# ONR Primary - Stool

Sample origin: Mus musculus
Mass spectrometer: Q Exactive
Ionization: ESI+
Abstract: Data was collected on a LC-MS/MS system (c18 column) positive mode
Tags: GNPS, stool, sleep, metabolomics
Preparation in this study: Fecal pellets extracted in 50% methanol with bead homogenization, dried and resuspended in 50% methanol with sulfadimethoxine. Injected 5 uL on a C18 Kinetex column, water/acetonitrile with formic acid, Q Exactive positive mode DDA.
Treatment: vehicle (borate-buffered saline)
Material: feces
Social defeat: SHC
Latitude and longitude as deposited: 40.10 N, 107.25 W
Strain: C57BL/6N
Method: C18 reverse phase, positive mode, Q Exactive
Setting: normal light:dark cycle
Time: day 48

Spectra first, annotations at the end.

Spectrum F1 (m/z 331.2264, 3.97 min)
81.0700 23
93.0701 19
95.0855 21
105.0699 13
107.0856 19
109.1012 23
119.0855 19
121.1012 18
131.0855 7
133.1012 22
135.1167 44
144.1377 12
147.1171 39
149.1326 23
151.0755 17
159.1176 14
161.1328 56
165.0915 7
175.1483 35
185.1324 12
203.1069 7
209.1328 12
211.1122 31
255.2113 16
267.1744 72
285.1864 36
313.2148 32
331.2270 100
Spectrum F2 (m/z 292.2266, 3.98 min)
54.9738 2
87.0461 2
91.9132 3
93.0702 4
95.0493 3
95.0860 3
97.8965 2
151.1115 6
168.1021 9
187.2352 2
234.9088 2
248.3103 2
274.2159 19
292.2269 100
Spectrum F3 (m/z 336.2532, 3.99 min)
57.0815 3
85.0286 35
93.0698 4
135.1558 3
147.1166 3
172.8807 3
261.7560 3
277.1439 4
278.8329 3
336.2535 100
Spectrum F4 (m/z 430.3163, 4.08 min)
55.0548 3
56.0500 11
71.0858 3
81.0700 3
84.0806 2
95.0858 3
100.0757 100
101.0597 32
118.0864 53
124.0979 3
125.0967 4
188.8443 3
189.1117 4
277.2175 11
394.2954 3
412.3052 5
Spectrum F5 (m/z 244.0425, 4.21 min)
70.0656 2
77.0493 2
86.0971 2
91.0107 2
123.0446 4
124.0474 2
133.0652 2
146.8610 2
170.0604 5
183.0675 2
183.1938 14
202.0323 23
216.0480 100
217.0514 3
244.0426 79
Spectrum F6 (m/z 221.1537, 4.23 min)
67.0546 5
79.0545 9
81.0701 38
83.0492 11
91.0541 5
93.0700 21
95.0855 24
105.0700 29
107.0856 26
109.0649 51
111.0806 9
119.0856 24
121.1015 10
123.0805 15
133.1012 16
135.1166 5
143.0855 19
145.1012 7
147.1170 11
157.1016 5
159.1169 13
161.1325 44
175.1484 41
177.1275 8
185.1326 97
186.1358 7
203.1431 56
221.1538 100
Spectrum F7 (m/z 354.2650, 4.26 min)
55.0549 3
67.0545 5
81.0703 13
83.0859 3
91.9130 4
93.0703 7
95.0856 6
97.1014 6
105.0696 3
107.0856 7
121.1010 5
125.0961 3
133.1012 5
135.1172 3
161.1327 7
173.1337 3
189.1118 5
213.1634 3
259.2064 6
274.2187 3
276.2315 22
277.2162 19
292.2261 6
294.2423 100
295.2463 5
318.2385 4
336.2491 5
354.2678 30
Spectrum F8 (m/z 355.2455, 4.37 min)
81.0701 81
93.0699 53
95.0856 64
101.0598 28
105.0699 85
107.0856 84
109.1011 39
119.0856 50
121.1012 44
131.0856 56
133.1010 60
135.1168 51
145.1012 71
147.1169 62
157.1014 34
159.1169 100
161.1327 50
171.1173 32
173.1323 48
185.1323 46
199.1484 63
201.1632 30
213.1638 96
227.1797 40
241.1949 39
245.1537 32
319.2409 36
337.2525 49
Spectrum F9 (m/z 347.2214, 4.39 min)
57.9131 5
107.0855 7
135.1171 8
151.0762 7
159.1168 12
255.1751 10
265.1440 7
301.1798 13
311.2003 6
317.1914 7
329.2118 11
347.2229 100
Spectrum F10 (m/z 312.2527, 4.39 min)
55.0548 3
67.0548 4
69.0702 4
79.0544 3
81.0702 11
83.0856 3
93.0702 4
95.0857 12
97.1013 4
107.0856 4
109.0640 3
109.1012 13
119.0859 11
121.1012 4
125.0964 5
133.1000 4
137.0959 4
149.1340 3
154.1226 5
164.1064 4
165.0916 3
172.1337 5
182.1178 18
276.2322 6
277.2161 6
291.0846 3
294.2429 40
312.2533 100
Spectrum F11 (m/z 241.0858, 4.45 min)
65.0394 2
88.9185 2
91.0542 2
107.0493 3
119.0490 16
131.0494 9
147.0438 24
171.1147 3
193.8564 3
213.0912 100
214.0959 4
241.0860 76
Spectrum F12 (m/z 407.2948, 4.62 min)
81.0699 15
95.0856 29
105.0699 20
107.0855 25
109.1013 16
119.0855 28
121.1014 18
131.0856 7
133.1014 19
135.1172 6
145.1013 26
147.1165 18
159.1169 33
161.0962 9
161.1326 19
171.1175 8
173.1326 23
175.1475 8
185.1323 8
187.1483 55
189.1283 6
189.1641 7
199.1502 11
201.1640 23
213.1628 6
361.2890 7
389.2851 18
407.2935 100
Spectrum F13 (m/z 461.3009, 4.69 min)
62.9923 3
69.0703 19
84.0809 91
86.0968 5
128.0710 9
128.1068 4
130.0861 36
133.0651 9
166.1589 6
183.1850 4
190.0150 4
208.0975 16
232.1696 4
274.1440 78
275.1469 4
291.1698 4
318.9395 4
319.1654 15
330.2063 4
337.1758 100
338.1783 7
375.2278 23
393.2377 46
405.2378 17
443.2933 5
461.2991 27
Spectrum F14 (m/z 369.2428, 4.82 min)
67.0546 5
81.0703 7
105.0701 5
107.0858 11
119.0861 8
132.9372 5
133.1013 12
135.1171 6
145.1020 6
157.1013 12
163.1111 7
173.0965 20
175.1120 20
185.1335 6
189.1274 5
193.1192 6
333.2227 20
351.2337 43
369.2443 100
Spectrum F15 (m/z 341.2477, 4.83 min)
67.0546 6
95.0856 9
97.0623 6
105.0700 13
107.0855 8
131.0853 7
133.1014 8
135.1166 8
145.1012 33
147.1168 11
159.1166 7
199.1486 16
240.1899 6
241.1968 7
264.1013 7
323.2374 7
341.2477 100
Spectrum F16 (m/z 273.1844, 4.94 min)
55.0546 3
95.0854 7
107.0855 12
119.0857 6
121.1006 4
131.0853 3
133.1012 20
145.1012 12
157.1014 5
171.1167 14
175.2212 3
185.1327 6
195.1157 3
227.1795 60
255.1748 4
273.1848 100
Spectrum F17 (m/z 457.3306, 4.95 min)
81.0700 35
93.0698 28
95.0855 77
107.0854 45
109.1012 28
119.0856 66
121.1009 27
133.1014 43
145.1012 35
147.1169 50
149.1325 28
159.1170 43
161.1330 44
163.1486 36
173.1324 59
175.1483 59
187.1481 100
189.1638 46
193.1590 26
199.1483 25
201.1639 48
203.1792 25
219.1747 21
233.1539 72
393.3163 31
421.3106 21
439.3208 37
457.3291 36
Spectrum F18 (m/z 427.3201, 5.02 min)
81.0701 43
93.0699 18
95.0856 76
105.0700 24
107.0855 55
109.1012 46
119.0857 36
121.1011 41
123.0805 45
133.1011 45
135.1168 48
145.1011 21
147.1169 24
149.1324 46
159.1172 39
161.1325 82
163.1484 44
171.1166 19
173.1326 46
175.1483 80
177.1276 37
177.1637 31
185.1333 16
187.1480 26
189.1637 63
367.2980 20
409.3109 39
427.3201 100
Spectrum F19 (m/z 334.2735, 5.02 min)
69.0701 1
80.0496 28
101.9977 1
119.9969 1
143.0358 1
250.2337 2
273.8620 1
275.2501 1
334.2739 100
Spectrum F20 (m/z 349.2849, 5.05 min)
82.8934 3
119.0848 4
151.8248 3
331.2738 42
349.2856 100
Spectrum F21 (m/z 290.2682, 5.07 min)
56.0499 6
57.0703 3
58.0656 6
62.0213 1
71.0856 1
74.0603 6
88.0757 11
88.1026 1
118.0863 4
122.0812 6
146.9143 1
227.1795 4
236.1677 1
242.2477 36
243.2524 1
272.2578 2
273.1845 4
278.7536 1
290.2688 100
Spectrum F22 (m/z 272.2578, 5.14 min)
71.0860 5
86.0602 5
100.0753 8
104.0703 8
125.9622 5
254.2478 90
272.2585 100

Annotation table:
F1 (331.2264): Composition C21H31O3+; not identified further.
Peak formulas, by exact mass: 81.0700 = C6H9+ | 93.0701 = C7H9+ | 95.0855 = C7H11+ | 105.0699 = C8H9+ | 107.0856 = C8H11+ | 109.1012 = C8H13+ | 119.0855 = C9H11+ | 121.1012 = C9H13+ | 131.0855 = C10H11+ | 133.1012 = C10H13+ | 135.1167 = C10H15+ | 147.1171 = C11H15+ | 149.1326 = C11H17+ | 151.0755 = C9H11O2+ | 159.1176 = C12H15+ | 161.1328 = C12H17+ | 165.0915 = C10H13O2+ | 175.1483 = C13H19+ | 185.1324 = C14H17+ | 203.1069 = C13H15O2+ | 255.2113 = C19H27+ loss of C2H4O3 | 267.1744 = C19H23O+ loss of C2H8O2 | 285.1864 = C19H25O2+ loss of C2H6O | 313.2148 = C21H29O2+ loss of H2O | 331.2270 = C21H31O3+ precursor
F2 (292.2266): Composition C18H30NO2+; not identified further.
Peak formulas, by exact mass: 93.0702 = C7H9+ | 95.0493 = C6H7O+ | 95.0860 = C7H11+ | 151.1115 = C10H15O+ | 168.1021 = C9H14NO2+ | 274.2159 = C18H28NO+ loss of H2O | 292.2269 = C18H30NO2+ precursor
F3 (336.2532): Composition C20H34NO3+; not identified further.
Peak formulas, by exact mass: 85.0286 = C4H5O2+ | 93.0698 = C7H9+ | 147.1166 = C11H15+ | 336.2535 = C20H34NO3+ precursor
F4 (430.3163): C23H44NO6+ fits the precursor and fragments; [M+H]+ of C23H43NO6. Structure not assigned.
Peak formulas, by exact mass: 56.0500 = C3H6N+ | 100.0757 = C5H10NO+ | 101.0597 = C5H9O2+ | 118.0864 = C5H12NO2+ | 412.3052 = C23H42NO5+ loss of H2O
F5 (244.0425): Composition C13H10NO2S+; not identified further.
Peak formulas, by exact mass: 170.0604 = C11H8NO+ loss of C2H2OS | 202.0323 = C11H8NOS+ loss of C2H2O | 216.0480 = C12H10NOS+ loss of CO | 244.0426 = C13H10NO2S+ precursor
F6 (221.1537): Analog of Valerenic acid (CC(=CC1CCC(C)C2CCC(C)=C12)C(=O)O); mass difference -14.0157, -CH2. Ion C14H21O2+, neutral C14H20O2. Probably one CH2 fewer (demethylated form or lower homolog); the site is not known. Treat the relationship as a lead only.
Peak formulas, by exact mass: 67.0546 = C5H7+ | 79.0545 = C6H7+ | 81.0701 = C6H9+ | 83.0492 = C5H7O+ | 91.0541 = C7H7+ | 93.0700 = C7H9+ | 95.0855 = C7H11+ | 105.0700 = C8H9+ | 107.0856 = C8H11+ | 109.0649 = C7H9O+ | 111.0806 = C7H11O+ | 119.0856 = C9H11+ | 121.1015 = C9H13+ | 123.0805 = C8H11O+ loss of C6H10O | 133.1012 = C10H13+ loss of C4H8O2 | 135.1166 = C10H15+ loss of C4H6O2 | 143.0855 = C11H11+ loss of C3H10O2 | 145.1012 = C11H13+ loss of C3H8O2 | 147.1170 = C11H15+ loss of C3H6O2 | 157.1016 = C12H13+ loss of C2H8O2 | 159.1169 = C12H15+ loss of C2H6O2 | 161.1325 = C12H17+ loss of C2H4O2 | 175.1484 = C13H19+ loss of CH2O2 | 185.1326 = C14H17+ loss of 2 H2O | 203.1431 = C14H19O+ loss of H2O | 221.1538 = C14H21O2+ precursor
F7 (354.2650): Composition C20H36NO4+; not identified further.
Peak formulas, by exact mass: 67.0545 = C5H7+ | 81.0703 = C6H9+ | 93.0703 = C7H9+ | 95.0856 = C7H11+ | 97.1014 = C7H13+ | 107.0856 = C8H11+ | 121.1010 = C9H13+ | 133.1012 = C10H13+ | 161.1327 = C12H17+ | 189.1118 = C9H17O4+ | 259.2064 = C18H27O+ loss of C2H9NO3 | 276.2315 = C18H30NO+ loss of C2H6O3 | 277.2162 = C18H29O2+ loss of C2H7NO2 | 292.2261 = C18H30NO2+ loss of C2H6O2 | 294.2423 = C18H32NO2+ loss of C2H4O2 | 354.2678 = C20H36NO4+ precursor
F8 (355.2455): Formula only (level 4): C20H34O5, [M+H]+.
Peak formulas, by exact mass: 81.0701 = C6H9+ | 93.0699 = C7H9+ | 95.0856 = C7H11+ | 101.0598 = C5H9O2+ | 105.0699 = C8H9+ | 107.0856 = C8H11+ | 109.1011 = C8H13+ | 119.0856 = C9H11+ | 121.1012 = C9H13+ | 131.0856 = C10H11+ | 133.1010 = C10H13+ | 135.1168 = C10H15+ | 145.1012 = C11H13+ | 147.1169 = C11H15+ | 157.1014 = C12H13+ | 159.1169 = C12H15+ | 161.1327 = C12H17+ | 171.1173 = C13H15+ | 173.1323 = C13H17+ | 185.1323 = C14H17+ | 227.1797 = C17H23+ | 241.1949 = C18H25+
F9 (347.2214): Composition C21H31O4+; not identified further.
Peak formulas, by exact mass: 107.0855 = C8H11+ | 135.1171 = C10H15+ | 151.0762 = C9H11O2+ | 159.1168 = C12H15+ | 255.1751 = C18H23O+ loss of C3H8O3 | 265.1440 = C15H21O4+ loss of C6H10 | 301.1798 = C19H25O3+ loss of C2H6O | 311.2003 = C21H27O2+ loss of 2 H2O | 329.2118 = C21H29O3+ loss of H2O | 347.2229 = C21H31O4+ precursor
Ranked candidates for C21H32O5 [M+H-H2O]+: Tetrahydrocortisone, CC12CCC(O)CC1CCC1C2C(=O)CC2(C)C1CCC2(O)C(=O)CO 30% | other 70%
F10 (312.2527): Best ion formula, uncertain: C18H34NO3+.
Peak formulas, by exact mass: 55.0548 = C4H7+ | 67.0548 = C5H7+ | 69.0702 = C5H9+ | 79.0544 = C6H7+ | 81.0702 = C6H9+ | 83.0856 = C6H11+ | 93.0702 = C7H9+ | 95.0857 = C7H11+ | 97.1013 = C7H13+ | 107.0856 = C8H11+ | 109.0640 = C7H9O+ | 109.1012 = C8H13+ | 119.0859 = C9H11+ | 121.1012 = C9H13+ | 125.0964 = C8H13O+ | 137.0959 = C9H13O+ | 154.1226 = C9H16NO+ | 164.1064 = C10H14NO+ | 165.0916 = C10H13O2+ | 172.1337 = C9H18NO2+ | 182.1178 = C10H16NO2+ | 276.2322 = C18H30NO+ loss of 2 H2O | 277.2161 = C18H29O2+ loss of H2O + NH3 | 294.2429 = C18H32NO2+ loss of H2O | 312.2533 = C18H34NO3+ precursor
F11 (241.0858): Composition C15H13O3+; not identified further.
Peak formulas, by exact mass: 119.0490 = C8H7O+ | 131.0494 = C9H7O+ | 147.0438 = C9H7O2+ loss of C6H6O | 213.0912 = C14H13O2+ loss of CO | 241.0860 = C15H13O3+ precursor
Ranked candidates: Phenoxodiol, Oc1ccc(C2=Cc3ccc(O)cc3OC2)cc1 as [M+H]+ 23% | 2,2-bis(4-hydroxyphenyl)propanoic acid, CC(C(=O)O)(c1ccc(O)cc1)c1ccc(O)cc1 as [M+H-H2O]+ 10% | C=C(C(=O)c1ccc(O)cc1)c1ccc(O)cc1 as [M+H]+ (in silico) 7% | O-Desmethylangolensin, CC(C(=O)c1ccc(O)cc1O)c1ccc(O)cc1 as [M+H-H2O]+ 6% | other 54%
F12 (407.2948): Formula only (level 4): ion C28H39O2+; adduct uncertain.
Peak formulas, by exact mass: 81.0699 = C6H9+ | 95.0856 = C7H11+ | 105.0699 = C8H9+ | 107.0855 = C8H11+ | 109.1013 = C8H13+ | 119.0855 = C9H11+ | 121.1014 = C9H13+ | 131.0856 = C10H11+ | 133.1014 = C10H13+ | 135.1172 = C10H15+ | 145.1013 = C11H13+ | 147.1165 = C11H15+ | 159.1169 = C12H15+ | 161.0962 = C11H13O+ | 161.1326 = C12H17+ | 171.1175 = C13H15+ | 173.1326 = C13H17+ | 175.1475 = C13H19+ | 185.1323 = C14H17+ | 187.1483 = C14H19+ | 189.1283 = C13H17O+ | 189.1641 = C14H21+ | 201.1640 = C15H21+ | 213.1628 = C16H21+ | 361.2890 = C27H37+ loss of CH2O2 | 389.2851 = C28H37O+ loss of H2O | 407.2935 = C28H39O2+ precursor
F13 (461.3009): C26H41N2O5+; most likely C26H40N2O5 as [M+H]+. No structure assigned.
Peak formulas, by exact mass: 69.0703 = C5H9+ | 84.0809 = C5H10N+ | 86.0968 = C5H12N+ | 128.0710 = C6H10NO2+ | 128.1068 = C7H14NO+ | 130.0861 = C6H12NO2+ | 133.0651 = C9H9O+ | 166.1589 = C11H20N+ | 183.1850 = C11H23N2+ | 208.0975 = C11H14NO3+ | 274.1440 = C16H20NO3+ | 291.1698 = C16H23N2O3+ | 319.1654 = C17H23N2O4+ | 330.2063 = C20H28NO3+ | 337.1758 = C17H25N2O5+ | 375.2278 = C21H31N2O4+ loss of C5H10O | 393.2377 = C21H33N2O5+ loss of C5H8 | 405.2378 = C22H33N2O5+ loss of C4H8 | 461.2991 = C26H41N2O5+ precursor
F14 (369.2428): Composition C24H33O3+; not identified further. Class: Steroids and steroid derivatives.
Peak formulas, by exact mass: 67.0546 = C5H7+ | 81.0703 = C6H9+ | 105.0701 = C8H9+ | 107.0858 = C8H11+ | 119.0861 = C9H11+ | 133.1013 = C10H13+ | 135.1171 = C10H15+ | 145.1020 = C11H13+ | 157.1013 = C12H13+ | 163.1111 = C11H15O+ | 173.0965 = C12H13O+ | 175.1120 = C12H15O+ | 189.1274 = C13H17O+ | 333.2227 = C24H29O+ loss of 2 H2O | 351.2337 = C24H31O2+ loss of H2O | 369.2443 = C24H33O3+ precursor
F15 (341.2477): Best ion formula, uncertain: C23H33O2+.
Peak formulas, by exact mass: 67.0546 = C5H7+ | 95.0856 = C7H11+ | 105.0700 = C8H9+ | 107.0855 = C8H11+ | 131.0853 = C10H11+ | 133.1014 = C10H13+ | 135.1166 = C10H15+ | 145.1012 = C11H13+ | 147.1168 = C11H15+ | 159.1166 = C12H15+ | 199.1486 = C15H19+ | 323.2374 = C23H31O+ loss of H2O | 341.2477 = C23H33O2+ precursor
F16 (273.1844): Composition C18H25O2+; not identified further.
Peak formulas, by exact mass: 55.0546 = C4H7+ | 95.0854 = C7H11+ | 107.0855 = C8H11+ | 119.0857 = C9H11+ | 121.1006 = C9H13+ | 131.0853 = C10H11+ | 133.1012 = C10H13+ | 145.1012 = C11H13+ | 157.1014 = C12H13+ | 171.1167 = C13H15+ | 185.1327 = C14H17+ loss of C4H8O2 | 227.1795 = C17H23+ loss of CH2O2 | 255.1748 = C18H23O+ loss of H2O | 273.1848 = C18H25O2+ precursor
Ranked candidates for C18H24O2 [M+H]+: C=C1CC23CC1CCC2C12CCCC(C)(C(=O)O1)C2C3 (in silico) 6% | O=C(O)C12CCCC1C1CCC3=CCCCC3=C1CC2 4% | CC12CCC3C(CC=C4C=CCCC43C)C1COC2=O 3% | C=C1CCCC2(C)CC3OC(=O)C4(CC45CC5)C3CC12 3% | other 84%
F17 (457.3306): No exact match. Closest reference: Platanic acid, CC(=O)C1CCC2(C(=O)O)CCC3(C)C(CCC4C5(C)CCC(O)C(C)(C)C5CCC43C)C12 ([M+H]+ 459.3469), shifted by -2.0157 (-H2). Formula C29H44O4, [M+H]+. Likely change: two fewer hydrogens (one more ring or double bond). The scaffold is a hypothesis.
Peak formulas, by exact mass: 81.0700 = C6H9+ | 93.0698 = C7H9+ | 95.0855 = C7H11+ | 107.0854 = C8H11+ | 109.1012 = C8H13+ | 119.0856 = C9H11+ | 121.1009 = C9H13+ | 133.1014 = C10H13+ | 145.1012 = C11H13+ | 147.1169 = C11H15+ | 149.1325 = C11H17+ | 159.1170 = C12H15+ | 161.1330 = C12H17+ | 163.1486 = C12H19+ | 173.1324 = C13H17+ | 175.1483 = C13H19+ | 187.1481 = C14H19+ | 189.1638 = C14H21+ | 199.1483 = C15H19+ | 201.1639 = C15H21+ | 203.1792 = C15H23+ | 233.1539 = C15H21O2+ | 393.3163 = C28H41O+ loss of CH2O2 + H2O | 421.3106 = C29H41O2+ loss of 2 H2O | 439.3208 = C29H43O3+ loss of H2O | 457.3291 = C29H45O4+ precursor
F18 (427.3201): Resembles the [M+H-2H2O]+ spectrum of Obeticholic acid (CCC1C(O)C2C3CCC(C(C)CCC(=O)O)C3(C)CCC2C2(C)CCC(O)CC12, m/z 385.3101); the precursor differs by +C2H2O. That gives C28H43O3+. Suggests an acetyl group added. Treat the relationship as a lead only.
Peak formulas, by exact mass: 81.0701 = C6H9+ | 93.0699 = C7H9+ | 95.0856 = C7H11+ | 105.0700 = C8H9+ | 107.0855 = C8H11+ | 109.1012 = C8H13+ | 119.0857 = C9H11+ | 121.1011 = C9H13+ | 123.0805 = C8H11O+ | 133.1011 = C10H13+ | 135.1168 = C10H15+ | 145.1011 = C11H13+ | 147.1169 = C11H15+ | 149.1324 = C11H17+ | 159.1172 = C12H15+ | 161.1325 = C12H17+ | 163.1484 = C12H19+ | 173.1326 = C13H17+ | 175.1483 = C13H19+ | 177.1276 = C12H17O+ | 177.1637 = C13H21+ | 185.1333 = C14H17+ | 187.1480 = C14H19+ | 189.1637 = C14H21+ | 427.3201 = C28H43O3+ precursor
F19 (334.2735): Composition C21H36NO2+; not identified further.
Peak formulas, by exact mass: 69.0701 = C5H9+ | 80.0496 = C5H6N+ | 334.2739 = C21H36NO2+ precursor
F20 (349.2849): Composition C21H37N2O2+; not identified further.
Peak formulas, by exact mass: 119.0848 = C9H11+ | 331.2738 = C21H35N2O+ loss of H2O | 349.2856 = C21H37N2O2+ precursor
Ranked candidates for C21H33NO2 [M+NH4]+: 15alpha-hydroxyholamine, CC(=O)C1CC(O)C2C3CC=C4CC(N)CCC4(C)C3CCC12C 5% | CC12CCC(O)CC1=CCC1C2CCC2(C)C1CCC2(O)C1CN1 3% | CC(=O)C1C(N)CC2C3CC=C4CC(O)CCC4(C)C3CCC21C 3% | other 89%
F21 (290.2682): Composition C16H36NO3+; not identified further.
Peak formulas, by exact mass: 56.0499 = C3H6N+ | 57.0703 = C4H9+ | 58.0656 = C3H8N+ | 74.0603 = C3H8NO+ | 88.0757 = C4H10NO+ | 118.0863 = C5H12NO2+ | 122.0812 = C4H12NO3+ | 242.2477 = C15H32NO+ loss of CH4O2 | 272.2578 = C16H34NO2+ loss of H2O | 290.2688 = C16H36NO3+ precursor
F22 (272.2578): C16H34NO2+; most likely C16H33NO2 as [M+H]+. No structure assigned.
Peak formulas, by exact mass: 71.0860 = C5H11+ | 86.0602 = C4H8NO+ | 100.0753 = C5H10NO+ | 104.0703 = C4H10NO2+ | 254.2478 = C16H32NO+ loss of H2O | 272.2585 = C16H34NO2+ precursor
Ranked candidates for C16H33NO2 [M+H]+: CCCCCCCCCCCCN1CCOC(O)C1 (in silico) 11% | other 89%
